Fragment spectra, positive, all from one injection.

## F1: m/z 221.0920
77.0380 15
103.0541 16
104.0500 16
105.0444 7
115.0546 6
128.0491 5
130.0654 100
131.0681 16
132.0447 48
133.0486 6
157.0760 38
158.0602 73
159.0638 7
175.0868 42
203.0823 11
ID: Ion C11H13N2O3+, likely [M+H]+ of C11H12N2O3; structure open. Class: Indoles and derivatives. (p = 0.99). RT = 2.6 min.
Ranked candidates for C11H12N2O3 [M+H]+: Oxindolylalanine, NC(CC1C(=O)Nc2ccccc21)C(=O)O: 26%; 2-amino-3-(3-hydroxyindol-3-yl)propanoic acid, NC(CC1(O)C=Nc2ccccc21)C(=O)O: 5%; 2-(3-amino-2-oxo-3,4-dihydro-1H-quinolin-4-yl)acetic acid, NC1C(=O)Nc2ccccc2C1CC(=O)O: 4%; NC1CC2(O)C(O)c3ccccc3N2C1=O (in silico): 3%; not listed: 62%
Fragment ions: 203.0823 C11H11N2O2+ (loss of H2O); 175.0868 C10H11N2O+ (loss of CH2O2); 158.0602 C10H8NO+ (loss of CH5NO2); 157.0760 C10H9N2+ (loss of CH2O2 + H2O); 132.0447 C8H6NO+ (loss of C3H7NO2); 130.0654 C9H8N+ (loss of C2H5NO3); 128.0491 C9H6N+ (loss of C2H7NO3); 115.0546 C9H7+; 105.0444 C6H5N2+; 104.0500 C7H6N+; 103.0541 C8H7+; 77.0380 C6H5+

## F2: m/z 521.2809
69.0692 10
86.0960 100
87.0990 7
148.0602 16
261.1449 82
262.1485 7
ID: The ion is C22H41N4O10+. Class: Carboxylic acids and derivatives. (p = 0.91). RT = 2.6 min.
Fragment ions: 261.1449 C11H21N2O5+; 148.0602 C5H10NO4+; 86.0960 C5H12N+; 69.0692 C5H9+

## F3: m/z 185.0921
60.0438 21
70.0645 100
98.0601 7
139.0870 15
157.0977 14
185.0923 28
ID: The ion is C8H13N2O3+. Class: Carboxylic acids and derivatives. (p = 1.00). RT = 2.6 min.
Ranked candidates for C8H12N2O3 [M+H]+: O=C1NC(CO)C(=O)N2CCCC12: 47%; not listed: 53%
Fragment ions: 185.0923 C8H13N2O3+ (precursor); 157.0977 C7H13N2O2+ (loss of CO); 139.0870 C7H11N2O+ (loss of CH2O2); 98.0601 C5H8NO+ (loss of C3H5NO2); 70.0645 C4H8N+; 60.0438 C2H6NO+

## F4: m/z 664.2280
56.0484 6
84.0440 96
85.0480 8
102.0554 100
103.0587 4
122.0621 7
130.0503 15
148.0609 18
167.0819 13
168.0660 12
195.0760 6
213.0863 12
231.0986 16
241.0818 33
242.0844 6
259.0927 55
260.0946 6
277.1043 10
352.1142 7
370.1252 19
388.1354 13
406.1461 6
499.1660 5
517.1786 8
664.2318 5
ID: Ion C25H38N5O16+, likely [M+H]+ of C25H37N5O16; structure open. (p = 0.94). RT = 2.6 min.
Ranked candidates for C25H37N5O16 [M+H]+: NC(CCC(=O)O)C(=O)NC(CCC(=O)O)C(=O)NC(CCC(=O)O)C(=O)NC(CCC(=O)O)C(=O)NC(CCC(=O)O)C(=O)O (in silico): 12%; not listed: 88%
Fragment ions: 664.2318 C25H38N5O16+ (precursor); 406.1461 C15H24N3O10+; 388.1354 C15H22N3O9+; 370.1252 C15H20N3O8+; 352.1142 C15H18N3O7+; 277.1043 C10H17N2O7+; 259.0927 C10H15N2O6+; 241.0818 C10H13N2O5+; 231.0986 C9H15N2O5+; 195.0760 C9H11N2O3+; 168.0660 C8H10NO3+; 167.0819 C8H11N2O2+; 148.0609 C5H10NO4+; 130.0503 C5H8NO3+; 102.0554 C4H8NO2+; 84.0440 C4H6NO+

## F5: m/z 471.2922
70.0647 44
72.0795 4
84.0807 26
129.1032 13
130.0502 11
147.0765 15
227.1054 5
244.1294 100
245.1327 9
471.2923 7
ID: Ion C21H39N6O6+, likely [M+H]+ of C21H38N6O6; structure open. Class: Carboxylic acids and derivatives. (p = 0.99). RT = 2.6 min.
Ranked candidates for C21H38N6O6 [M+H]+: CC(C)C(NC(=O)C(N)CCCCN)C(=O)N1CCCC1C(=O)NC(CCC(N)=O)C(=O)O (in silico): 20%; not listed: 80%
Fragment ions: 471.2923 C21H39N6O6+ (precursor); 244.1294 C10H18N3O4+; 147.0765 C5H11N2O3+; 130.0502 C5H8NO3+; 129.1032 C6H13N2O+; 84.0807 C5H10N+; 70.0647 C4H8N+

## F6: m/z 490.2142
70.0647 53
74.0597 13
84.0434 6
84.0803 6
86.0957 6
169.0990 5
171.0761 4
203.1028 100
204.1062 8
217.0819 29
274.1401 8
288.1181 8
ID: Ion C19H32N5O10+, likely [M+H]+ of C19H31N5O10; structure open. (p = 0.97). RT = 2.6 min.
Fragment ions: 288.1181 C11H18N3O6+; 274.1401 C11H20N3O5+; 217.0819 C8H13N2O5+; 203.1028 C8H15N2O4+; 171.0761 C7H11N2O3+; 86.0957 C5H12N+; 84.0803 C5H10N+; 74.0597 C3H8NO+; 70.0647 C4H8N+

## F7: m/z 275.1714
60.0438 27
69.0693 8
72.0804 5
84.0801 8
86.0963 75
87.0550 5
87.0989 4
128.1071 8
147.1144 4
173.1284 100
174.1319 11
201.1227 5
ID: Ion C11H23N4O4+, likely [M+H]+ of C11H22N4O4; structure open. Class: Carboxylic acids and derivatives. (p = 1.00). RT = 2.7 min.
Ranked candidates for C11H22N4O4 [M+H]+: CCC(C)C(NC(=O)C(N)CO)C(=O)NCC(N)=O (in silico): 16%; CC(C)CC(NC(=O)C(N)CO)C(=O)NCC(N)=O: 10%; not listed: 74%
Fragment ions: 201.1227 C9H17N2O3+ (loss of C2H6N2O); 173.1284 C8H17N2O2+; 128.1071 C7H14NO+; 87.0550 C3H7N2O+; 86.0963 C5H12N+; 84.0801 C5H10N+; 72.0804 C4H10N+; 69.0693 C5H9+; 60.0438 C2H6NO+

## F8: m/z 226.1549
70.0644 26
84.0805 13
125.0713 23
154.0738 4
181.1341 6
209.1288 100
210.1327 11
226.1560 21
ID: Ion C11H20N3O2+, likely [M+H]+ of C11H19N3O2; structure open. Class: Carboxylic acids and derivatives. (p = 0.82). RT = 2.7 min.
Ranked candidates for C11H19N3O2 [M+H]+: NCCCCC1NC(=O)C2CCCN2C1=O: 30%; not listed: 70%
Fragment ions: 226.1560 C11H20N3O2+ (precursor); 209.1288 C11H17N2O2+ (loss of NH3); 181.1341 C10H17N2O+ (loss of CH3NO); 125.0713 C6H9N2O+; 84.0805 C5H10N+; 70.0644 C4H8N+

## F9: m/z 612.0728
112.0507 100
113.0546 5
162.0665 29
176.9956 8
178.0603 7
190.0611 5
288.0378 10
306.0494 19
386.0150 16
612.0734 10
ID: Ion C18H24N5O15P2+, likely [M+H]+ of C18H23N5O15P2; structure open. Class: Pyrimidine nucleotides. (p = 0.95). RT = 2.7 min.
Ranked candidates for C18H23N5O15P2 [M+H]+: Nc1ccn(C2OC3COP(=O)(O)OC4C(COP(=O)(O)OC3C2O)OC(n2ccc(=O)[nH]c2=O)C4O)c(=O)n1: 11%; Nc1ccn(C2OC(COP(=O)(O)OC3C(CO)OC(n4ccc(=O)[nH]c4=O)C3O)C3OP(=O)(O)OC32)c(=O)n1 (in silico): 6%; not listed: 83%
Fragment ions: 612.0734 C18H24N5O15P2+ (precursor); 178.0603 C8H8N3O2+; 162.0665 C8H8N3O+; 112.0507 C4H6N3O+

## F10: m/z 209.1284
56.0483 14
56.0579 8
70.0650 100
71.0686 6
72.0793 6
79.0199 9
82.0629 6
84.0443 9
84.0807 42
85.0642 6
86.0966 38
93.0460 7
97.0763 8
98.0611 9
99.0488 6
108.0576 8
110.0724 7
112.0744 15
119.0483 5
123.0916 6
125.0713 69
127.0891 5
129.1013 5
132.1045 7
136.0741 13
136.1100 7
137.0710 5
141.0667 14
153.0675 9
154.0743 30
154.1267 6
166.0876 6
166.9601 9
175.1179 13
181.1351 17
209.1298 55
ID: The ion is C11H17N2O2+. Class: Carboxylic acids and derivatives. (p = 0.99). RT = 2.7 min.
Fragment ions: 209.1298 C11H17N2O2+ (precursor); 154.0743 C7H10N2O2+•; 141.0667 C6H9N2O2+ (loss of C5H8); 137.0710 C7H9N2O+ (loss of C4H8O); 125.0713 C6H9N2O+ (loss of C5H8O); 123.0916 C7H11N2+ (loss of C4H6O2); 119.0483 C8H7O+ (loss of C3H10N2O); 98.0611 C5H8NO+; 97.0763 C5H9N2+; 86.0966 C5H12N+; 85.0642 C5H9O+; 84.0807 C5H10N+; 84.0443 C4H6NO+; 70.0650 C4H8N+

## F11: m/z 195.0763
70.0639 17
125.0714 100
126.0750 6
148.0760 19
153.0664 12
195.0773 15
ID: The ion is C9H11N2O3+. (p = 0.99). RT = 2.7 min.
Fragment ions: 195.0773 C9H11N2O3+ (precursor); 153.0664 C7H9N2O2+ (loss of C2H2O); 125.0714 C6H9N2O+ (loss of C3H2O2)

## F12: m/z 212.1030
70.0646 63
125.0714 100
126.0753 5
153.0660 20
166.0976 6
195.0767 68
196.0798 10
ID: Ion C9H14N3O3+, likely [M+H]+ of C9H13N3O3; structure open. Class: Carboxylic acids and derivatives. (p = 0.97). RT = 2.7 min.
Ranked candidates for C9H13N3O3 [M+H]+: NC(=O)CC1NC(=O)C2CCCN2C1=O (in silico): 12%; not listed: 88%
Fragment ions: 195.0767 C9H11N2O3+ (loss of NH3); 166.0976 C8H12N3O+ (loss of CH2O2); 153.0660 C7H9N2O2+ (loss of C2H5NO); 125.0714 C6H9N2O+ (loss of C3H5NO2); 70.0646 C4H8N+

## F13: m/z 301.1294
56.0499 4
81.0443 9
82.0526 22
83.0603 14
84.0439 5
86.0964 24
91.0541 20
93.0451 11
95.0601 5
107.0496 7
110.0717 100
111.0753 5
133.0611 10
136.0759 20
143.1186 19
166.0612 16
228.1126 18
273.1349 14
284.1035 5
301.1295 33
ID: Ion C15H17N4O3+, likely [M+H]+ of C15H16N4O3; structure open. (p = 0.89). RT = 2.8 min.
Ranked candidates: O=C1NC(Cc2cnc[nH]2)C(=O)NC1Cc1ccc(O)cc1 as [M+H]+ (in silico): 19%; YH dipeptide, NC(Cc1ccc(O)cc1)C(=O)NC(Cc1cnc[nH]1)C(=O)O as [M+H-H2O]+: 5%; not listed: 76%
Fragment ions: 301.1295 C15H17N4O3+ (precursor); 284.1035 C15H14N3O3+ (loss of NH3); 273.1349 C14H17N4O2+ (loss of CO); 228.1126 C13H14N3O+ (loss of C2H3NO2); 166.0612 C7H8N3O2+; 136.0759 C8H10NO+; 133.0611 C4H9N2O3+; 110.0717 C5H8N3+; 107.0496 C7H7O+; 95.0601 C5H7N2+; 93.0451 C5H5N2+; 91.0541 C7H7+; 86.0964 C5H12N+; 84.0439 C4H6NO+; 83.0603 C4H7N2+; 81.0443 C4H5N2+; 56.0499 C3H6N+

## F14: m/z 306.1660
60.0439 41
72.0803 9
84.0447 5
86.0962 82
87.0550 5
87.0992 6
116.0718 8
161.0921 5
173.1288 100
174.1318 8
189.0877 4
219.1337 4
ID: The ion is C12H24N3O6+. Class: Polypeptides. Possibly formed in the source. (p = 1.00). RT = 2.8 min.
Fragment ions: 219.1337 C9H19N2O4+ (loss of C3H5NO2); 189.0877 C7H13N2O4+; 173.1288 C8H17N2O2+; 161.0921 C6H13N2O3+; 87.0550 C3H7N2O+; 86.0962 C5H12N+; 84.0447 C4H6NO+; 72.0803 C4H10N+; 60.0439 C2H6NO+

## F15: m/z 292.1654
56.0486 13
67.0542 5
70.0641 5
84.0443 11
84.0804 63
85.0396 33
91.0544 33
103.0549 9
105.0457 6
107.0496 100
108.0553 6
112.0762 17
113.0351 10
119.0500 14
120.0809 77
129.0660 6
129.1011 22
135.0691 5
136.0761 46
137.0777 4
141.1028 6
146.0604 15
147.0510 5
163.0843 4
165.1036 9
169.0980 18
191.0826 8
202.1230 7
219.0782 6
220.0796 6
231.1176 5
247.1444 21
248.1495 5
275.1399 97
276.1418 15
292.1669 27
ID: Ion formula probably C15H22N3O3+. (p = 0.78). RT = 2.8 min.
Fragment ions: 292.1669 C15H22N3O3+ (precursor); 275.1399 C15H19N2O3+ (loss of NH3); 247.1444 C14H19N2O2+ (loss of CH3NO); 202.1230 C13H16NO+ (loss of C2H6N2O2); 191.0826 C10H11N2O2+; 169.0980 C8H13N2O2+; 146.0604 C9H8NO+; 141.1028 C7H13N2O+; 136.0761 C8H10NO+; 129.0660 C5H9N2O2+; 120.0809 C8H10N+; 119.0500 C8H7O+; 113.0351 C4H5N2O2+; 112.0762 C6H10NO+; 107.0496 C7H7O+; 105.0457 C6H5N2+; 103.0549 C8H7+; 91.0544 C7H7+; 85.0396 C3H5N2O+; 84.0804 C5H10N+; 84.0443 C4H6NO+; 67.0542 C5H7+; 56.0486 C3H6N+

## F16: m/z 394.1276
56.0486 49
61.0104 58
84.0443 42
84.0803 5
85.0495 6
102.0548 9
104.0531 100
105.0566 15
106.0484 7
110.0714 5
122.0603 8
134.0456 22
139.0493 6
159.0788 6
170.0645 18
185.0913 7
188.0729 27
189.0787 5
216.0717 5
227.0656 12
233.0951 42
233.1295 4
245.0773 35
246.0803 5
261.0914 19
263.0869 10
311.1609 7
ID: Ion C14H24N3O8S+, likely [M+H]+ of C14H23N3O8S; structure open. (p = 0.98). RT = 2.8 min.
Ranked candidates for C14H23N3O8S [M+H]+: Met-Glu-Asp, CSCCC(N)C(=O)NC(CCC(=O)O)C(=O)NC(CC(=O)O)C(=O)O: 47%; not listed: 53%
Fragment ions: 263.0869 C9H15N2O7+; 261.0914 C10H17N2O4S+; 245.0773 C9H13N2O6+; 233.1295 C13H17N2O2+; 233.0951 C9H17N2O3S+; 227.0656 C9H11N2O5+; 216.0717 C5H14NO8+; 170.0645 C8H12NOS+; 134.0456 C4H8NO4+; 122.0603 C7H8NO+; 110.0714 C5H8N3+; 104.0531 C4H10NS+; 102.0548 C4H8NO2+; 84.0803 C5H10N+; 84.0443 C4H6NO+; 61.0104 C2H5S+; 56.0486 C3H6N+

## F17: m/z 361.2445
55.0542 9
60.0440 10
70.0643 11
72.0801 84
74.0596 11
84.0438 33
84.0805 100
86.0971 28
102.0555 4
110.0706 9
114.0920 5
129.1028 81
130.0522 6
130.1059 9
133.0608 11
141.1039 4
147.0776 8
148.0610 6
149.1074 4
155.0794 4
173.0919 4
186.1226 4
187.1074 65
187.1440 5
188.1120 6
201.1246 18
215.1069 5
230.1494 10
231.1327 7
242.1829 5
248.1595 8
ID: Ion C16H33N4O5+, likely [M+H]+ of C16H32N4O5; structure open. (p = 0.93). RT = 2.9 min.
Fragment ions: 230.1494 C10H20N3O3+; 187.1440 C9H19N2O2+; 187.1074 C8H15N2O3+; 173.0919 C7H13N2O3+; 149.1074 C9H13N2+; 148.0610 C5H10NO4+; 133.0608 C4H9N2O3+; 129.1028 C6H13N2O+; 114.0920 C6H12NO+; 110.0706 C5H8N3+; 102.0555 C4H8NO2+; 86.0971 C5H12N+; 84.0805 C5H10N+; 84.0438 C4H6NO+; 74.0596 C3H8NO+; 72.0801 C4H10N+; 70.0643 C4H8N+; 60.0440 C2H6NO+; 55.0542 C4H7+

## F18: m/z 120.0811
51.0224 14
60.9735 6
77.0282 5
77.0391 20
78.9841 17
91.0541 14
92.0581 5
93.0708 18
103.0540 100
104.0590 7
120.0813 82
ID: The ion is C8H10N+. Possibly formed in the source. (p = 1.00). RT = 2.9 min.
Fragment ions: 120.0813 C8H10N+ (precursor); 103.0540 C8H7+ (loss of NH3); 93.0708 C7H9+ (loss of HCN); 91.0541 C7H7+ (loss of CH3N); 77.0391 C6H5+ (loss of C2H5N); 51.0224 C4H3+ (loss of C4H7N)

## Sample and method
Organism: Pseudomonas aeruginosa
MS platform: timsTOF Pro
Medium: LB medium
Material: bacterial cell pellet
Strain: isolate F2165
Extract: methanol
Time: grown to OD600 about 2
Method: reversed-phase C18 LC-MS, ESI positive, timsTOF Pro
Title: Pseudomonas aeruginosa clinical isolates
Tags: Pseudomonas aeruginosa
